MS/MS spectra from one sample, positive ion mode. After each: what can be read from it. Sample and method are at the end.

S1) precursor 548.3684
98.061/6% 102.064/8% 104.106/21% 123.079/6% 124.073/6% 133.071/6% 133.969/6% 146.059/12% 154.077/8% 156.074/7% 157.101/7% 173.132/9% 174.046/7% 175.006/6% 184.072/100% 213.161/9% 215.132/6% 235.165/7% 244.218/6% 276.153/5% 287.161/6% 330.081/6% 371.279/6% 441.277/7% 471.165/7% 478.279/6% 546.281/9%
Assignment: Fragments are those of a lysophosphatidylcholine. Mass fits LPC 20:2, C28H54NO7P, as [M+H]+. Double-bond position and branching are not determined. It comes off at 7.0 min.

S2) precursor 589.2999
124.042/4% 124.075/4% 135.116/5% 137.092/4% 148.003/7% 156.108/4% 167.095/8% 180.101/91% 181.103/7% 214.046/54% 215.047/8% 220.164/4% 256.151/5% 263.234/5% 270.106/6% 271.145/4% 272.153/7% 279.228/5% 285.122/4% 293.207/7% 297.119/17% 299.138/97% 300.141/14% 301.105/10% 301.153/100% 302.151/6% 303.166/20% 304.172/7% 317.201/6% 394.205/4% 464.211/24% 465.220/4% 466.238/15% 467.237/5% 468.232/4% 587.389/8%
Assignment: C33H41N4O6+; most likely C33H40N4O6 as [M+H]+. No structure assigned. (p = 0.94). It comes off at 7.0 min.
Structure candidates for C33H40N4O6 [M+H]+, most likely first: 0.30 C=CC1=C(C)C(Cc2[nH]c(Cc3[nH]c(CC4NC(=O)C(C)=C4C=C)c(C)c3CCC(=O)O)c(CCC(=O)O)c2C)NC1=O; 0.70 other

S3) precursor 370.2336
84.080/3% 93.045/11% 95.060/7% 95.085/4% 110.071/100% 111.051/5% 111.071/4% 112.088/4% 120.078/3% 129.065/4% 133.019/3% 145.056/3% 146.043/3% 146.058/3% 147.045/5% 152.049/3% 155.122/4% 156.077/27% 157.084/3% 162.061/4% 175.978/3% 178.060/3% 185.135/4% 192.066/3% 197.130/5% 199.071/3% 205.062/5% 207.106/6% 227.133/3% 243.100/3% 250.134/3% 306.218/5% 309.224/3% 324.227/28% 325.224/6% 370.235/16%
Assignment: Composition C18H32N3O5+; not identified further. (p = 0.98). It comes off at 3.4 min.

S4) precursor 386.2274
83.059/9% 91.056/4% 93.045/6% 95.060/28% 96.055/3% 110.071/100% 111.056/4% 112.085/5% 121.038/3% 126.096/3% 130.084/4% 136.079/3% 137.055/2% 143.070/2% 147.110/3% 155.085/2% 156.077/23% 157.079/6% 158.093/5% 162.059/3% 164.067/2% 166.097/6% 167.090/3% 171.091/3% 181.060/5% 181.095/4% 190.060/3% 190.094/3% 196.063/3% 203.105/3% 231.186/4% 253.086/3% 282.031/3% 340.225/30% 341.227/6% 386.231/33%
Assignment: Ion formula probably C18H32N3O6+. Class: Carboxylic acids and derivatives. (p = 0.89). It comes off at 2.9 min.

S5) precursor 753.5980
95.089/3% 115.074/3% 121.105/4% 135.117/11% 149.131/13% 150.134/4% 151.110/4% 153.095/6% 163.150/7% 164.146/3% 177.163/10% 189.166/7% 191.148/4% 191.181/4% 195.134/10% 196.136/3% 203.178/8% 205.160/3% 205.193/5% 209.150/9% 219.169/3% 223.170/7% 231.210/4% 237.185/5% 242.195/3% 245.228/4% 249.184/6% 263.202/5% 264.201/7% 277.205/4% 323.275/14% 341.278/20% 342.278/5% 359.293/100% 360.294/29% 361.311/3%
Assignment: Composition C48H81O6+; not identified further. (p = 1.00). It comes off at 7.2 min.

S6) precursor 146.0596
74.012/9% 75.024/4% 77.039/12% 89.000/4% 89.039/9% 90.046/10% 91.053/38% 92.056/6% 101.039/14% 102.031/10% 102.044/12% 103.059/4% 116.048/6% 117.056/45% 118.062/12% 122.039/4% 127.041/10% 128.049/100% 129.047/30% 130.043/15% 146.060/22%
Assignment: Composition C9H8NO+; not identified further. Class: Isoquinolines and derivatives. (p = 1.00). It comes off at 3.2 min.

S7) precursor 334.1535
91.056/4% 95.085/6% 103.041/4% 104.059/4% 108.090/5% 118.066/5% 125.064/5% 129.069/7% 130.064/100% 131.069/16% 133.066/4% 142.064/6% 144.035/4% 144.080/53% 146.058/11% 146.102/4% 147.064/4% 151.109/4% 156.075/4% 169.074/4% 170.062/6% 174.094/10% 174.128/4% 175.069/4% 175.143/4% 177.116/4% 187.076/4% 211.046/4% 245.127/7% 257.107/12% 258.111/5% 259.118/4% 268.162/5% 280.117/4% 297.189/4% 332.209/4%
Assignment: C20H20N3O2+; most likely C20H19N3O2 as [M+H]+. No structure assigned. (p = 0.94). It comes off at 4.3 min.

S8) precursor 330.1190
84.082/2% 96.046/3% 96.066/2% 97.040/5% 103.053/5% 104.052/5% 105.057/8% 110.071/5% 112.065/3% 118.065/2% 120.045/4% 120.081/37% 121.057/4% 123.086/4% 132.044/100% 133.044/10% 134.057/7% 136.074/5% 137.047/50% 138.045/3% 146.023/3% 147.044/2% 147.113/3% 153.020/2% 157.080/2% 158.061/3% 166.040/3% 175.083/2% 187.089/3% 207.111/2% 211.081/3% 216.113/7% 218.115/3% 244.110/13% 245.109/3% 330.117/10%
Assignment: Composition C15H16N5O4+; not identified further. (p = 0.91). It comes off at 3.1 min.

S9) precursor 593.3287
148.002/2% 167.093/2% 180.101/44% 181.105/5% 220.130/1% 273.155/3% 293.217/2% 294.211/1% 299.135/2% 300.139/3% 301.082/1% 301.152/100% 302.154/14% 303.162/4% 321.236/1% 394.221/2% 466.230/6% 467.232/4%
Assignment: C33H45N4O6+; most likely C33H44N4O6 as [M+H]+. No structure assigned. (p = 0.98). It comes off at 7.1 min.
Structure candidates for C33H44N4O6 [M+H]+, most likely first: 0.45 Urobilinogen, CCC1=C(C)C(Cc2[nH]c(Cc3[nH]c(CC4NC(=O)C(C)=C4CC)c(C)c3CCC(=O)O)c(CCC(=O)O)c2C)NC1=O; 0.55 other

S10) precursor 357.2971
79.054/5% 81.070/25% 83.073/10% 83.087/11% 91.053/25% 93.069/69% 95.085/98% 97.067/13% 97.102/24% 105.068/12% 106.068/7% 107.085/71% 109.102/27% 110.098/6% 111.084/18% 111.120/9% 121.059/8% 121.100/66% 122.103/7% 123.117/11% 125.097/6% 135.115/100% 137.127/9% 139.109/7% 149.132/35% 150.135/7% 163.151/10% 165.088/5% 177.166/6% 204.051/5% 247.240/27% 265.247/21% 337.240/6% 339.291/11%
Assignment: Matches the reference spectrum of MG 18:1: C21H40O4, ion [M+H]+. It comes off at 8.3 min.

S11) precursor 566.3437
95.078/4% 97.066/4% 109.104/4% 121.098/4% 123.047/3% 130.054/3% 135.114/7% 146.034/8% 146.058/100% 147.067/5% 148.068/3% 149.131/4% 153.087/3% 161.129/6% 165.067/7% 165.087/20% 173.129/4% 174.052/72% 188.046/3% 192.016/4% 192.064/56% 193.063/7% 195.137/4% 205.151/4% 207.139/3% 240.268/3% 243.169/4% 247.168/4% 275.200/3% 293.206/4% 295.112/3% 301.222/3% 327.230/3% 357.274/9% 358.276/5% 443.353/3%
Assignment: Composition C34H48NO6+; not identified further. (p = 0.91). It comes off at 7.0 min.

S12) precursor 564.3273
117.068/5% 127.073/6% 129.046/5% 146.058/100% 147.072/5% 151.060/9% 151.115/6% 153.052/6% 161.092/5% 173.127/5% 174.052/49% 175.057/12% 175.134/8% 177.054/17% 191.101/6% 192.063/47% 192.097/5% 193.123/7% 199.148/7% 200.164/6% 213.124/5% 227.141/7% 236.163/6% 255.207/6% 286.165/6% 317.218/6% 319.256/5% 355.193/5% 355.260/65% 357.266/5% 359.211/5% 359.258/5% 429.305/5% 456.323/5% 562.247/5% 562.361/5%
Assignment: Composition C34H46NO6+; not identified further. (p = 0.93). It comes off at 6.3 min.

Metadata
Species: Mus musculus
Instrument: maXis
Preparation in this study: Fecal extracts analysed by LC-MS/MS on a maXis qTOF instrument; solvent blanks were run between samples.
Time: before antibiotics
Material: feces
Method: maXis qTOF, LC-MS/MS
Treatment: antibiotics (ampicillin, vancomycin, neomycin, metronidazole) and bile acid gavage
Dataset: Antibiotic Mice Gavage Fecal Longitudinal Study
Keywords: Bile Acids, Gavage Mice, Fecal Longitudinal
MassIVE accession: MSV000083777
